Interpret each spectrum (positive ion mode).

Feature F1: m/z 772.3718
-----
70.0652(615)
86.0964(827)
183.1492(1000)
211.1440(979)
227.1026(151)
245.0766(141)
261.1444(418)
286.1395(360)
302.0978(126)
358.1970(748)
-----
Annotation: Ion C33H54N7O14+, likely [M+H]+ of C33H53N7O14; structure open. (p = 0.94). tR 2.9 min.
Peak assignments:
- 70.0652 C4H8N+
- 86.0964 C5H12N+
- 183.1492 C10H19N2O+
- 211.1440 C11H19N2O2+
- 227.1026 C10H15N2O4+
- 245.0766 C9H13N2O6+
- 261.1444 C11H21N2O5+
- 286.1395 C12H20N3O5+
- 302.0978 C11H16N3O7+
- 358.1970 C16H28N3O6+

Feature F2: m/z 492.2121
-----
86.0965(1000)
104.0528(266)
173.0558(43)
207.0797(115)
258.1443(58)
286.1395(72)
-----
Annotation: Ion C19H34N5O8S+, likely [M+H]+ of C19H33N5O8S; structure open. Class: Polypeptides. (p = 0.98). tR 2.9 min.
Possible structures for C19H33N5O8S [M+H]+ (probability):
- CCC(C)C(NC(=O)C(CC(=O)O)NC(=O)CN)C(=O)NC(CCSC)C(=O)NCC(=O)O (in silico) 0.13
- not listed 0.87
Peak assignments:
- 86.0965 C5H12N+
- 104.0528 C4H10NS+
- 173.0558 C6H9N2O4+
- 258.1443 C11H20N3O4+
- 286.1395 C12H20N3O5+

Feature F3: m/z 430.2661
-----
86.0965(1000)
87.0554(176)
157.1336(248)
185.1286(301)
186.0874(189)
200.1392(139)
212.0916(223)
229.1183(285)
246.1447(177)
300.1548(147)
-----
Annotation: Ion C19H36N5O6+, likely [M+H]+ of C19H35N5O6; structure open. (p = 0.98). tR 2.9 min.
Peak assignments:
- 86.0965 C5H12N+
- 87.0554 C3H7N2O+
- 157.1336 C8H17N2O+
- 185.1286 C9H17N2O2+
- 186.0874 C7H12N3O3+
- 200.1392 C9H18N3O2+
- 212.0916 C10H14NO4+
- 229.1183 C10H17N2O4+
- 246.1447 C10H20N3O4+ (loss of C9H16N2O2)
- 300.1548 C13H22N3O5+ (loss of C6H14N2O)

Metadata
Source given for the study: Mammalia
Acquired on: Q Exactive
Method: LC-MS/MS, Q Exactive, DDA
Material: in vitro digested food
Extract: 50% methanol
Data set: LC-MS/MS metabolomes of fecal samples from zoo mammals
